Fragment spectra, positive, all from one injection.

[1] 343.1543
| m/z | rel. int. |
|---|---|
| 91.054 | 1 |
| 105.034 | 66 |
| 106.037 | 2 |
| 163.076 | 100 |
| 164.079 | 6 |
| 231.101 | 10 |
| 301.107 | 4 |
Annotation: The ion is C20H23O5+. Likely class: Benzene and substituted derivatives. Estimated probability 1.00. Observed at 5.9 min.
Fragment ions: m/z 105.034 C7H5O+; m/z 163.076 C10H11O2+; m/z 231.101 C14H15O3+; m/z 301.107 C17H17O5+

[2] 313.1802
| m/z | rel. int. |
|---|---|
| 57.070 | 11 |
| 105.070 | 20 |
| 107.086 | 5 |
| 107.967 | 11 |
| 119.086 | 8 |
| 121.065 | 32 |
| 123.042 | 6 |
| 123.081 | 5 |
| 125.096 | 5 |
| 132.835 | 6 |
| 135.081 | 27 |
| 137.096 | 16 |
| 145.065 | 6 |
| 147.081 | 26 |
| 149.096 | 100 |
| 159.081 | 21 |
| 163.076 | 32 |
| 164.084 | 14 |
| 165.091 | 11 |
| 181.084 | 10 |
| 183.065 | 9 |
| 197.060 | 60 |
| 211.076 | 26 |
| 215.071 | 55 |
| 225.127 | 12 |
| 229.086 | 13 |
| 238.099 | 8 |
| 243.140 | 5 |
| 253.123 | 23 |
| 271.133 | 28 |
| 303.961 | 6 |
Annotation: The ion is C20H25O3+. Estimated probability 0.99. Observed at 6.6 min.
Fragment ions: m/z 57.070 C4H9+; m/z 105.070 C8H9+; m/z 107.086 C8H11+; m/z 119.086 C9H11+; m/z 121.065 C8H9O+; m/z 123.081 C8H11O+; m/z 125.096 C8H13O+; m/z 135.081 C9H11O+; m/z 137.096 C9H13O+; m/z 145.065 C10H9O+; m/z 147.081 C10H11O+; m/z 149.096 C10H13O+; m/z 159.081 C11H11O+; m/z 163.076 C10H11O2+; m/z 164.084 C10H12O2+•; m/z 165.091 C10H13O2+; m/z 197.060 C13H9O2+; m/z 211.076 C14H11O2+; m/z 215.071 C13H11O3+; m/z 225.127 C16H17O+; m/z 229.086 C14H13O3+; m/z 253.123 C17H17O2+; m/z 271.133 C17H19O3+

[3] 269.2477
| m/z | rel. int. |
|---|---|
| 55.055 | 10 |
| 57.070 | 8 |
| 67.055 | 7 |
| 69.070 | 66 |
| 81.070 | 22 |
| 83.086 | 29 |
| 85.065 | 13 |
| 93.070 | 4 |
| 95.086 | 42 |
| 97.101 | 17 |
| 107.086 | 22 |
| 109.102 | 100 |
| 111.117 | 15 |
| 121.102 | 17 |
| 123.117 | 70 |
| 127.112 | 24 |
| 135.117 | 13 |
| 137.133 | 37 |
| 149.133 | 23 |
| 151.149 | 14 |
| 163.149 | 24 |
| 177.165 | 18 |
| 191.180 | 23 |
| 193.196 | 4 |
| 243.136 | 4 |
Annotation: Likely formula C17H32O2 ([M+H]+, ion C17H33O2+). Estimated probability 0.86. Observed at 6.0 min.
Fragment ions: m/z 55.055 C4H7+; m/z 57.070 C4H9+; m/z 67.055 C5H7+; m/z 69.070 C5H9+; m/z 81.070 C6H9+; m/z 83.086 C6H11+; m/z 85.065 C5H9O+; m/z 93.070 C7H9+; m/z 95.086 C7H11+; m/z 97.101 C7H13+; m/z 107.086 C8H11+; m/z 109.102 C8H13+; m/z 111.117 C8H15+; m/z 121.102 C9H13+; m/z 123.117 C9H15+; m/z 127.112 C8H15O+; m/z 135.117 C10H15+; m/z 137.133 C10H17+; m/z 151.149 C11H19+; m/z 191.180 C14H23+; m/z 193.196 C14H25+
Structure candidates for C17H32O2 [M+H]+, most likely first: CC(O)CC1C(C)(O)CCC2C(C)(C)CCCC21C: 16%; not listed: 84%

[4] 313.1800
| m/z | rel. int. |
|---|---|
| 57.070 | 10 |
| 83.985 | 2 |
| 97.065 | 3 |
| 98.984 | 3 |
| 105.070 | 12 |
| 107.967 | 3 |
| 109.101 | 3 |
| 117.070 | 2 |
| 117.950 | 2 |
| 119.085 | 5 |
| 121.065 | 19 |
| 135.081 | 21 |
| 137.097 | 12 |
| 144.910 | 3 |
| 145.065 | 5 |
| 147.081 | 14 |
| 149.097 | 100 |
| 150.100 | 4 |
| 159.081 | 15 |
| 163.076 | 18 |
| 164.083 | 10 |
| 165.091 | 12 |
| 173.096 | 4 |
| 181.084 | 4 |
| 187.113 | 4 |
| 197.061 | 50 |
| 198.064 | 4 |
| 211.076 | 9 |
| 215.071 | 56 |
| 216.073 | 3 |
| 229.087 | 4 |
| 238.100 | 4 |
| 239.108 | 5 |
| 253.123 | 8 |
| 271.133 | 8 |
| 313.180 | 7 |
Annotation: The ion is C20H25O3+. Estimated probability 0.99. Observed at 6.4 min.
Fragment ions: m/z 57.070 C4H9+; m/z 105.070 C8H9+; m/z 119.085 C9H11+; m/z 121.065 C8H9O+; m/z 135.081 C9H11O+; m/z 137.097 C9H13O+; m/z 145.065 C10H9O+; m/z 147.081 C10H11O+; m/z 149.097 C10H13O+; m/z 159.081 C11H11O+; m/z 163.076 C10H11O2+; m/z 164.083 C10H12O2+•; m/z 165.091 C10H13O2+; m/z 173.096 C12H13O+; m/z 197.061 C13H9O2+; m/z 211.076 C14H11O2+; m/z 215.071 C13H11O3+; m/z 229.087 C14H13O3+; m/z 239.108 C16H15O2+; m/z 253.123 C17H17O2+; m/z 271.133 C17H19O3+; m/z 313.180 C20H25O3+ precursor

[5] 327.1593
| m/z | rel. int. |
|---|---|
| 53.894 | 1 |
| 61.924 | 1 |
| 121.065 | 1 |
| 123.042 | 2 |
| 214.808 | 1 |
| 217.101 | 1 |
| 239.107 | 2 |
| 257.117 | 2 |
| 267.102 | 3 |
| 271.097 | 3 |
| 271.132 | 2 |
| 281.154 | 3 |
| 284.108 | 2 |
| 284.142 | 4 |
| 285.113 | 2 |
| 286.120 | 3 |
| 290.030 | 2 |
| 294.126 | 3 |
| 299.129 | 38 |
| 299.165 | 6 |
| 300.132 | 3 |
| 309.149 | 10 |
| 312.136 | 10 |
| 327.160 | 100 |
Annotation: The ion is C20H23O4+. Estimated probability 1.00. Observed at 6.7 min.
Fragment ions: m/z 239.107 C16H15O2+; m/z 257.117 C16H17O3+; m/z 267.102 C17H15O3+; m/z 271.097 C16H15O4+; m/z 281.154 C19H21O2+; m/z 284.142 C18H20O3+•; m/z 285.113 C17H17O4+; m/z 299.129 C18H19O4+; m/z 299.165 C19H23O3+; m/z 309.149 C20H21O3+; m/z 312.136 C19H20O4+•; m/z 327.160 C20H23O4+ precursor

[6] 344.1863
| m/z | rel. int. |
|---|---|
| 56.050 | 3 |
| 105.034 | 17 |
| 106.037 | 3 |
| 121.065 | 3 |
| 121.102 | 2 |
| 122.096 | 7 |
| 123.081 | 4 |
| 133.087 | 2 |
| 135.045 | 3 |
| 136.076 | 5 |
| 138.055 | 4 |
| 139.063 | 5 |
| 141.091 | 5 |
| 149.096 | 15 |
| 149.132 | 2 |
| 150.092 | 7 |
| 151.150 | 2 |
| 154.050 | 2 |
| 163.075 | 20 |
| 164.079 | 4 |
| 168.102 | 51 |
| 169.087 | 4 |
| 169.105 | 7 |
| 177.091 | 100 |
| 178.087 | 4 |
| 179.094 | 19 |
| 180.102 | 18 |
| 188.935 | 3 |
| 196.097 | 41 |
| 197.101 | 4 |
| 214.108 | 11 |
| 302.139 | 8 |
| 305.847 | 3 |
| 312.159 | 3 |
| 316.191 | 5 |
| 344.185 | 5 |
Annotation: Best ion formula, uncertain: C20H26NO4+. Estimated probability 0.80. Observed at 6.1 min.
Fragment ions: m/z 105.034 C7H5O+; m/z 122.096 C8H12N+; m/z 136.076 C8H10NO+; m/z 141.091 C8H13O2+; m/z 149.096 C10H13O+; m/z 150.092 C9H12NO+; m/z 163.075 C10H11O2+; m/z 168.102 C9H14NO2+; m/z 177.091 C11H13O2+; m/z 178.087 C10H12NO2+; m/z 180.102 C10H14NO2+; m/z 196.097 C10H14NO3+; m/z 214.108 C10H16NO4+; m/z 302.139 C17H20NO4+; m/z 316.191 C19H26NO3+; m/z 344.185 C20H26NO4+ precursor

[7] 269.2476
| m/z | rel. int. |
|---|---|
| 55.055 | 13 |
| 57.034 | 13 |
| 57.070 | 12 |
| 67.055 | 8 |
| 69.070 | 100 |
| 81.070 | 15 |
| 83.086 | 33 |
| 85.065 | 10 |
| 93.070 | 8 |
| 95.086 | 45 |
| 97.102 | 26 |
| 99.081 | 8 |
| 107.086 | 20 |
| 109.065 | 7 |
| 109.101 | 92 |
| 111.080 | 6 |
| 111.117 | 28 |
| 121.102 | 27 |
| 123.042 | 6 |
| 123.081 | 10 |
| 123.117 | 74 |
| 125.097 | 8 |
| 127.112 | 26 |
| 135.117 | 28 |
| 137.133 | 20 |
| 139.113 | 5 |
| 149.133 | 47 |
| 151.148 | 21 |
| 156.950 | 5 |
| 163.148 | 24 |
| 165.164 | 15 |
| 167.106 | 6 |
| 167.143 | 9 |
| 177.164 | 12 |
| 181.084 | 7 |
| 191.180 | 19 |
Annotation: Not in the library, but it fragments like FA 16:1 offset by +14.0157 = +CH2. 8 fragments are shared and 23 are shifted. So [M+H]+ of C17H32O2. Most simply one more CH2 (methylated form or homolog), position undetermined. The formula is firmer than the structure. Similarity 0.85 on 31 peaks. Observed at 6.1 min.
Fragment ions: m/z 55.055 C4H7+; m/z 57.034 C3H5O+; m/z 57.070 C4H9+; m/z 67.055 C5H7+; m/z 69.070 C5H9+; m/z 81.070 C6H9+; m/z 83.086 C6H11+; m/z 85.065 C5H9O+; m/z 93.070 C7H9+; m/z 95.086 C7H11+; m/z 97.102 C7H13+; m/z 99.081 C6H11O+; m/z 107.086 C8H11+; m/z 109.101 C8H13+; m/z 111.080 C7H11O+; m/z 111.117 C8H15+; m/z 121.102 C9H13+; m/z 123.117 C9H15+; m/z 125.097 C8H13O+; m/z 127.112 C8H15O+; m/z 135.117 C10H15+; m/z 137.133 C10H17+; m/z 151.148 C11H19+; m/z 165.164 C12H21+; m/z 167.143 C11H19O+; m/z 191.180 C14H23+

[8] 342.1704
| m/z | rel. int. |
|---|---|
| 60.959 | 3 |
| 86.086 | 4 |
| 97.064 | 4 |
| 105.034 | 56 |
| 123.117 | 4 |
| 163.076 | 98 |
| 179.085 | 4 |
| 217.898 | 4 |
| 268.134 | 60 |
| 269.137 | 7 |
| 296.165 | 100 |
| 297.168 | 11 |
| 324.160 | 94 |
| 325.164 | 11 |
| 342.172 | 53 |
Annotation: The ion is C20H24NO4+. Estimated probability 1.00. Observed at 5.8 min.
Fragment ions: m/z 105.034 C7H5O+; m/z 163.076 C10H11O2+; m/z 179.085 C14H11+; m/z 268.134 C17H18NO2+; m/z 296.165 C19H22NO2+; m/z 324.160 C20H22NO3+; m/z 342.172 C20H24NO4+ precursor

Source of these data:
Sample origin: Homo sapiens
Mass spectrometer: Q Exactive
Preparation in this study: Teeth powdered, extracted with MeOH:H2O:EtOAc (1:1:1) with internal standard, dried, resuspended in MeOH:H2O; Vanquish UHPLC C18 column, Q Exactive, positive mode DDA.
Treatment: peroxymonosulfate bleaching
Material: tooth crown (enamel and dentin)
Method: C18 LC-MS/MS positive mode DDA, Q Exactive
Project: phase 3 300 human teeth samples
MassIVE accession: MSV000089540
